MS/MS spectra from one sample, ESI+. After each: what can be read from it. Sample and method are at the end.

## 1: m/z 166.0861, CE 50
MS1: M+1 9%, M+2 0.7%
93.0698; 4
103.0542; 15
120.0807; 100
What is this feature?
Neutral formula C9H11NO2 ([M+H]+); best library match Phenylalanine, SMILES NC(Cc1ccccc1)C(=O)O. It comes off at 43 s.
Peak formulas, by exact mass: m/z 93.0698 C7H9+ (C2H3NO2 lost) | m/z 103.0542 C8H7+ (CH5NO2 lost) | m/z 120.0807 C8H10N+ (CH2O2 lost)

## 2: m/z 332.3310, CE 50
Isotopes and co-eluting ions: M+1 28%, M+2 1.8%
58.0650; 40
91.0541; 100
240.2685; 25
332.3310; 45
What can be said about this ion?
[M]+ of C23H42N: Benzyl-dimethyl-tetradecylammonium, CCCCCCCCCCCCCC[N+](C)(C)Cc1ccccc1, or an isomer much like it. Class: Benzene and substituted derivatives. Confidence 0.97. It comes off at 43 s.
Peak formulas, by exact mass: m/z 58.0650 C3H8N+ | m/z 91.0541 C7H7+ | m/z 240.2685 C16H34N+ (C7H8 lost) | m/z 332.3310 C23H42N+ precursor
Candidates for C23H42N [M]+, with the chance of each: Benzyl-dimethyl-tetradecylammonium, CCCCCCCCCCCCCC[N+](C)(C)Cc1ccccc1, p=0.97 | something else, p=0.03

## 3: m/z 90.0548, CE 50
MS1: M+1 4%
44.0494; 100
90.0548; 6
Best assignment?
Composition C3H8NO2+; not identified further. Class: Carboxylic acids and derivatives. May be an in-source fragment. Confidence 1.00. It comes off at 43 s.
Peak formulas, by exact mass: m/z 44.0494 C2H6N+ (CH2O2 lost) | m/z 90.0548 C3H8NO2+ precursor

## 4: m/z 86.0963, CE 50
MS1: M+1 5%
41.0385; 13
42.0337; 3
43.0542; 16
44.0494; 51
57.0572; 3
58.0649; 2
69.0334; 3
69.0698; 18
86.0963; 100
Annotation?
Composition C5H12N+; not identified further. May be an in-source fragment. Confidence 1.00. It comes off at 43 s.
Peak formulas, by exact mass: m/z 41.0385 C3H5+ (C2H7N lost) | m/z 42.0337 C2H4N+ (C3H8 lost) | m/z 43.0542 C3H7+ (C2H5N lost) | m/z 44.0494 C2H6N+ (C3H6 lost) | m/z 69.0698 C5H9+ (NH3 lost) | m/z 86.0963 C5H12N+ precursor

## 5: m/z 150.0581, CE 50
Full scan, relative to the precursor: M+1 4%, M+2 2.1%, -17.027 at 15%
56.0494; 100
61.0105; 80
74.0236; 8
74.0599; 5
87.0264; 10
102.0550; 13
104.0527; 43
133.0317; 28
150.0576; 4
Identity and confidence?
C5H11NO2S, seen as [M+H]+. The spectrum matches Methionine, CSCCC(N)C(=O)O (MSI level 2). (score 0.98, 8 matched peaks). It comes off at 44 s.
Peak formulas, by exact mass: m/z 56.0494 C3H6N+ (C2H6O2S lost) | m/z 61.0105 C2H5S+ (C3H7NO2 lost) | m/z 74.0236 C2H4NO2+ (C3H8S lost) | m/z 74.0599 C3H8NO+ (C2H4OS lost) | m/z 87.0264 C4H7S+ (CH5NO2 lost) | m/z 102.0550 C4H8NO2+ (CH4S lost) | m/z 104.0527 C4H10NS+ (CH2O2 lost) | m/z 133.0317 C5H9O2S+ (NH3 lost) | m/z 150.0576 C5H12NO2S+ precursor

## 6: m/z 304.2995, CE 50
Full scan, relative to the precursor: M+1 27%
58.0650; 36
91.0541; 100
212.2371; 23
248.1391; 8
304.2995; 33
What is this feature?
Composition C21H38N+; not identified further. Confidence 1.00. It comes off at 44 s.
Peak formulas, by exact mass: m/z 58.0650 C3H8N+ | m/z 91.0541 C7H7+ | m/z 212.2371 C14H30N+ (C7H8 lost) | m/z 304.2995 C21H38N+ precursor

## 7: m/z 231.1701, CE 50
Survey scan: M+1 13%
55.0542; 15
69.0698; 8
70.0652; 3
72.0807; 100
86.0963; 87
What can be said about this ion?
[M+H]+, C11H22N2O3, C(C)(CC)C(NC(=O)C(N)C(C)C)C(=O)O, ValylIsoleucine [level 2] No standard was run, so an isomer is possible. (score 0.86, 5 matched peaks). It comes off at 45 s.
Peak formulas, by exact mass: m/z 55.0542 C4H7+ (C7H16N2O3 lost) | m/z 70.0652 C4H8N+ (C7H15NO3 lost) | m/z 72.0807 C4H10N+ (C7H13NO3 lost) | m/z 86.0963 C5H12N+ (C6H11NO3 lost)

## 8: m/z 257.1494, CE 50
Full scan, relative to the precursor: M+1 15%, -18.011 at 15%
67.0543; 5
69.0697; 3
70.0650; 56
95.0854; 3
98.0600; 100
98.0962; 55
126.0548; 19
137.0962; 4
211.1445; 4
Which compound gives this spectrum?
Composition C12H21N2O4+; not identified further. Class: Carboxylic acids and derivatives. Confidence 0.90. It comes off at 46 s.
Peak formulas, by exact mass: m/z 67.0543 C5H7+ (C7H14N2O4 lost) | m/z 70.0650 C4H8N+ (C8H13NO4 lost) | m/z 98.0600 C5H8NO+ (C7H13NO3 lost) | m/z 98.0962 C6H12N+ (C6H9NO4 lost) | m/z 126.0548 C6H8NO2+ (C6H13NO2 lost) | m/z 211.1445 C11H19N2O2+ (CH2O2 lost)
Candidates for C12H20N2O4 [M+H]+, with the chance of each: CCC(C)C(NC(=O)C1CCCN1C=O)C(=O)O (in silico), p=0.06 | CC(C)CC(NC(=O)C1CCCN1C=O)C(=O)O (in silico), p=0.04 | something else, p=0.90

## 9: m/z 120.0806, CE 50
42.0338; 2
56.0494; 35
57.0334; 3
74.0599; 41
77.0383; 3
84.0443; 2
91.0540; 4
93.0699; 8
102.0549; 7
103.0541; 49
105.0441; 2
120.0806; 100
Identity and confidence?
Composition C8H10N+; not identified further. May be an in-source fragment. Confidence 1.00. It comes off at 46 s.
Peak formulas, by exact mass: m/z 56.0494 C3H6N+ (C5H4 lost) | m/z 77.0383 C6H5+ (C2H5N lost) | m/z 91.0540 C7H7+ (CH3N lost) | m/z 93.0699 C7H9+ (HCN lost) | m/z 103.0541 C8H7+ (NH3 lost) | m/z 120.0806 C8H10N+ precursor

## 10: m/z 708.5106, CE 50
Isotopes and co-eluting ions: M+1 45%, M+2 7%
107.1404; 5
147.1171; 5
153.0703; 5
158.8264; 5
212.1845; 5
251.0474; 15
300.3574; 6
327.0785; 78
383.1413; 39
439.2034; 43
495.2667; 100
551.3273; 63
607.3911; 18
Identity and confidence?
Not annotated. It comes off at 46 s.

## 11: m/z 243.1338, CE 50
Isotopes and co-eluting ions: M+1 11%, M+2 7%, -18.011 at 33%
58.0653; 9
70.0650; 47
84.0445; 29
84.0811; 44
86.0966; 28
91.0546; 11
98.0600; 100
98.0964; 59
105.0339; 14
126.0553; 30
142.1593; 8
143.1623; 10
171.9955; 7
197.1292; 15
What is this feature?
Composition C11H19N2O4+; not identified further. Confidence 0.99. It comes off at 46 s.
Peak formulas, by exact mass: m/z 58.0653 C3H8N+ (C8H11NO4 lost) | m/z 70.0650 C4H8N+ (C7H11NO4 lost) | m/z 84.0445 C4H6NO+ (C7H13NO3 lost) | m/z 84.0811 C5H10N+ (C6H9NO4 lost) | m/z 86.0966 C5H12N+ (C6H7NO4 lost) | m/z 91.0546 C7H7+ (C4H12N2O4 lost) | m/z 98.0600 C5H8NO+ (C6H11NO3 lost) | m/z 98.0964 C6H12N+ (C5H7NO4 lost) | m/z 105.0339 C7H5O+ (C4H14N2O3 lost) | m/z 126.0553 C6H8NO2+ (C5H11NO2 lost) | m/z 197.1292 C10H17N2O2+ (CH2O2 lost)

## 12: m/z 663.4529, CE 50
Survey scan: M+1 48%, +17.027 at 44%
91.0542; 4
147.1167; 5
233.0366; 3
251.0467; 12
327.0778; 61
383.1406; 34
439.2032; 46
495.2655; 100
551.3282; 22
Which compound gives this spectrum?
No confident match or formula. It comes off at 47 s.

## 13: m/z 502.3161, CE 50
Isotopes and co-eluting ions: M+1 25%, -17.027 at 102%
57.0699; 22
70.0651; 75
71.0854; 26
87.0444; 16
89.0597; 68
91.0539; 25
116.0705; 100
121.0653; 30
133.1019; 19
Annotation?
Ion formula probably C29H44NO6+. Confidence 0.57. It comes off at 47 s.
Peak formulas, by exact mass: m/z 57.0699 C4H9+ | m/z 70.0651 C4H8N+ | m/z 71.0854 C5H11+ | m/z 87.0444 C4H7O2+ | m/z 91.0539 C7H7+ | m/z 116.0705 C5H10NO2+ | m/z 121.0653 C8H9O+ | m/z 133.1019 C10H13+

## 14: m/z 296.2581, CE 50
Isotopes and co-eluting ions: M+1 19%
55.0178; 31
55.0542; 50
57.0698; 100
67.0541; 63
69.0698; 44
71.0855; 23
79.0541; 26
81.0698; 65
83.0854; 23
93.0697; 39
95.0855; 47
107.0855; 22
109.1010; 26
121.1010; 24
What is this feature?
Composition C18H34NO2+; not identified further. Confidence 1.00. It comes off at 48 s.
Peak formulas, by exact mass: m/z 55.0178 C3H3O+ | m/z 55.0542 C4H7+ | m/z 57.0698 C4H9+ | m/z 67.0541 C5H7+ | m/z 69.0698 C5H9+ | m/z 71.0855 C5H11+ | m/z 79.0541 C6H7+ | m/z 81.0698 C6H9+ | m/z 83.0854 C6H11+ | m/z 93.0697 C7H9+ | m/z 95.0855 C7H11+ | m/z 107.0855 C8H11+ (C10H23NO2 lost) | m/z 109.1010 C8H13+ (C10H21NO2 lost) | m/z 121.1010 C9H13+ (C9H21NO2 lost)

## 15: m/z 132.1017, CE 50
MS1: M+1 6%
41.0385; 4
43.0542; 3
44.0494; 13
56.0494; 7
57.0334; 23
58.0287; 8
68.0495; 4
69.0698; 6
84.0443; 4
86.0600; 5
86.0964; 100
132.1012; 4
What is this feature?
Tentative: Leucine (C6H13NO2, [M+H]+), CC(C)CC(N)C(=O)O, or a close isomer. The spectrum does not separate it from Norleucine (CCCCC(N)C(=O)O). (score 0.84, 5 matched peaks). It comes off at 48 s.
Peak formulas, by exact mass: m/z 41.0385 C3H5+ (C3H9NO2 lost) | m/z 43.0542 C3H7+ (C3H7NO2 lost) | m/z 44.0494 C2H6N+ (C4H8O2 lost) | m/z 69.0698 C5H9+ (CH5NO2 lost) | m/z 86.0964 C5H12N+ (CH2O2 lost) | m/z 132.1012 C6H14NO2+ precursor

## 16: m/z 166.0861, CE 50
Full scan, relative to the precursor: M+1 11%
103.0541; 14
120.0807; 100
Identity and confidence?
C9H11NO2, seen as [M+H]+. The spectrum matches Phenylalanine, NC(Cc1ccccc1)C(=O)O (MSI level 2). It comes off at 48 s.
Peak formulas, by exact mass: m/z 103.0541 C8H7+ (CH5NO2 lost) | m/z 120.0807 C8H10N+ (CH2O2 lost)

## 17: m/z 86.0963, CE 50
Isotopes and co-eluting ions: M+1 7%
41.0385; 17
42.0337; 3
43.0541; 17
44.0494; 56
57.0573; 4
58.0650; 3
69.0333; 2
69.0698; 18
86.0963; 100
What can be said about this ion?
Composition C5H12N+; not identified further. May be an in-source fragment. Confidence 1.00. It comes off at 48 s.
Peak formulas, by exact mass: m/z 41.0385 C3H5+ (C2H7N lost) | m/z 42.0337 C2H4N+ (C3H8 lost) | m/z 43.0541 C3H7+ (C2H5N lost) | m/z 44.0494 C2H6N+ (C3H6 lost) | m/z 58.0650 C3H8N+ (C2H4 lost) | m/z 69.0698 C5H9+ (NH3 lost) | m/z 86.0963 C5H12N+ precursor

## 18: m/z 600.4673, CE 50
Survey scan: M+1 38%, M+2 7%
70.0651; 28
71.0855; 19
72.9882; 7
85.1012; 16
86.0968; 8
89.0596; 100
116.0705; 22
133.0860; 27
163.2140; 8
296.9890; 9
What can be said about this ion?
Composition C30H66NO10+; not identified further. Confidence 1.00. It comes off at 48 s.
Peak formulas, by exact mass: m/z 71.0855 C5H11+ | m/z 85.1012 C6H13+ | m/z 89.0596 C4H9O2+ | m/z 133.0860 C6H13O3+

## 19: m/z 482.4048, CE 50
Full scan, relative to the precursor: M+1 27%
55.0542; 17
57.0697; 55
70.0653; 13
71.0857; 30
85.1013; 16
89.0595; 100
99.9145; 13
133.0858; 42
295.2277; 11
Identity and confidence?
Likely formula C25H52O7 ([M+NH4]+, ion C25H56NO7+). Class: Organooxygen compounds. Confidence 0.95. It comes off at 48 s.
Peak formulas, by exact mass: m/z 55.0542 C4H7+ | m/z 57.0697 C4H9+ | m/z 71.0857 C5H11+ | m/z 85.1013 C6H13+
Candidates for C25H52O7 [M+NH4]+, with the chance of each: CCCCCCCCCCCCCOCCOCCOCCOCCOCCOCCO, p=0.48 | something else, p=0.52

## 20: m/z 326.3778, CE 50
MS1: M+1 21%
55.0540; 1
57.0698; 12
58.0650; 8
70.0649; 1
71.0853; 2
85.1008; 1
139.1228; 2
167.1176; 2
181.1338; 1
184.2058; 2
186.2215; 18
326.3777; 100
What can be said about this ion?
Composition C22H48N+; not identified further. Confidence 1.00. It comes off at 49 s.
Peak formulas, by exact mass: m/z 57.0698 C4H9+ | m/z 58.0650 C3H8N+ | m/z 71.0853 C5H11+ | m/z 85.1008 C6H13+ | m/z 184.2058 C12H26N+ (C10H22 lost) | m/z 186.2215 C12H28N+ (C10H20 lost) | m/z 326.3777 C22H48N+ precursor

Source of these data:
Organism or sample type: Escherichia coli
Mass spectrometer: Thermo Orbitrap Exploris 240
Material: culture supernatant
Strain: clinical isolate
Time: 2 h
Dose: 4x MIC
Title: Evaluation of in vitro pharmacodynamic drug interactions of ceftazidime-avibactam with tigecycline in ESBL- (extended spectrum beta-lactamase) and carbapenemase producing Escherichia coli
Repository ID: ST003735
